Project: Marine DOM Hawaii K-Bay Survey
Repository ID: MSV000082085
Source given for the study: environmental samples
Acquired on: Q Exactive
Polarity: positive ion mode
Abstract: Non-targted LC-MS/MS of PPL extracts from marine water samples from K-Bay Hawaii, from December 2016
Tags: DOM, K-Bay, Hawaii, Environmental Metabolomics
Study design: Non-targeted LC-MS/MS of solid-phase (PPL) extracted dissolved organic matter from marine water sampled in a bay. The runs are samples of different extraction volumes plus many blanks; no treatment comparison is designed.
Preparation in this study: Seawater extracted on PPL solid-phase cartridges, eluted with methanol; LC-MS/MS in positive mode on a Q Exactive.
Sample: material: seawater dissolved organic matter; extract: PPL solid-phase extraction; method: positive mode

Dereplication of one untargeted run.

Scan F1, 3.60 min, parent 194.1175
79.055 7
107.049 53 C7H7O+ (C4H9NO lost)
109.959 13
135.044 566 C8H7O2+ (C3H9N lost)
135.080 12
136.047 54
136.075 21
141.971 7
149.060 13
149.096 14
150.091 14
150.976 70
156.987 20
166.029 7
166.971 145
168.987 15
170.973 13
177.090 7
178.086 13
184.969 11
184.982 38
194.118 999 C11H16NO2+ (precursor)
Annotation?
Ion formula C11H16NO2+; adduct and structure open. Estimated probability 0.99.

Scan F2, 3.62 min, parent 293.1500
110.060 33
123.080 40
124.076 79 C7H10NO+ (C8H11NO3 lost)
125.060 36
136.076 40 C8H10NO+ (C7H11NO3 lost)
140.071 41 C7H10NO2+ (C8H11NO2 lost)
145.101 33
152.070 71 C8H10NO2+ (C7H11NO2 lost)
155.107 74 C9H15O2+ (C6H6N2O2 lost)
187.112 82 C13H15O+ (C2H6N2O3 lost)
202.123 65 C13H16NO+ (C2H5NO3 lost)
204.138 34
230.118 192 C14H16NO2+ (CH5NO2 lost)
247.144 35
248.092 33
248.128 215 C14H18NO3+ (CH3NO lost)
258.111 58 C15H16NO3+ (H2O + NH3 lost)
275.103 49
275.138 345 C15H19N2O3+ (H2O lost)
276.090 56
276.122 999 C15H18NO4+ (NH3 lost)
293.149 798 C15H21N2O4+ (precursor)
Best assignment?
Ion formula C15H21N2O4+; adduct and structure open. Estimated probability 0.99.

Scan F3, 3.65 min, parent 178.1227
88.022 12
91.054 154 C7H7+ (C4H9NO lost)
92.058 14
105.070 5
106.992 6
119.049 484 C8H7O+ (C3H9N lost)
119.086 9
120.053 52
125.003 21
127.007 14
133.101 9
150.014 6
155.975 6
160.076 12
178.123 999 C11H16NO+ (precursor)
What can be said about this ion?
Ion formula C11H16NO+; adduct and structure open. Estimated probability 1.00.

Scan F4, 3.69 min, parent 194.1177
95.086 7
97.065 12
107.049 46 C7H7O+ (C4H9NO lost)
107.086 12
109.959 6
135.044 565 C8H7O2+ (C3H9N lost)
135.080 7
136.047 61
149.060 18
149.096 16
150.091 20
150.976 67
156.987 28
166.971 123
168.974 7
168.987 7
170.973 12
176.071 7
176.107 7
177.090 6
184.982 39
194.118 999 C11H16NO2+ (precursor)
Annotation?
Ion formula C11H16NO2+; adduct and structure open. Estimated probability 0.99.

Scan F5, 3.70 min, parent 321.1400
105.070 87
109.065 78 C7H9O+
122.060 207 C7H8NO+ (C10H11F2NO lost)
145.101 72 C11H13+ (C6H6F2N2O2 lost)
147.080 72 C10H11O+ (C7H8F2N2O lost)
159.116 99 C12H15+ (C5H4F2N2O2 lost)
171.080 92 C12H11O+ (C5H8F2N2O lost)
187.075 93 C12H11O2+ (C5H8F2N2 lost)
215.107 100 C14H15O2+ (C3H4F2N2 lost)
216.102 77 C13H14NO2+ (C4H5F2N lost)
229.122 97 C15H17O2+ (C2H2F2N2 lost)
244.096 82
258.112 90
275.136 196 C16H17F2N2+ (CH2O2 lost)
276.125 96 C15H17FN2O2+•
289.118 177
303.096 75
303.131 463 C17H17F2N2O+ (H2O lost)
304.115 340 C17H16F2NO2+ (NH3 lost)
304.191 100
305.146 90
321.139 999 C17H19F2N2O2+ (precursor)
What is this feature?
The ion is best explained as C17H19F2N2O2+.

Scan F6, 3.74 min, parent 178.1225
88.022 12
91.054 161 C7H7+ (C4H9NO lost)
92.058 18
97.008 10
105.070 13
106.992 9
119.049 489 C8H7O+ (C3H9N lost)
119.086 10
120.053 52
125.003 16
127.007 11
128.951 11
133.101 15
155.975 5
161.096 5
178.123 999 C11H16NO+ (precursor)
Identity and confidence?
Ion formula C11H16NO+; adduct and structure open. Estimated probability 1.00.

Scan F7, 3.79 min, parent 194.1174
89.060 11
91.054 18
93.070 11
107.049 42 C7H7O+ (C4H9NO lost)
109.959 13
121.065 10
121.101 6
135.044 538 C8H7O2+ (C3H9N lost)
135.080 15
136.048 55
149.060 15
149.096 20
150.091 7
150.976 65
156.987 22
166.123 31 C10H16NO+ (CO lost)
166.971 108
168.987 13
170.973 13
177.091 15
184.983 32
194.118 999 C11H16NO2+ (precursor)
What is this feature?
Ion formula C11H16NO2+; adduct and structure open. Estimated probability 0.99.

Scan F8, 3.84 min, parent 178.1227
88.022 8
91.054 126 C7H7+ (C4H9NO lost)
92.058 9
105.070 12
119.049 394 C8H7O+ (C3H9N lost)
119.086 8
120.053 43
123.068 13
125.003 15
127.007 11
128.951 8
133.101 10
136.076 14
146.961 8
161.096 8
178.123 999 C11H16NO+ (precursor)
What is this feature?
Ion formula C11H16NO+; adduct and structure open. Estimated probability 1.00.
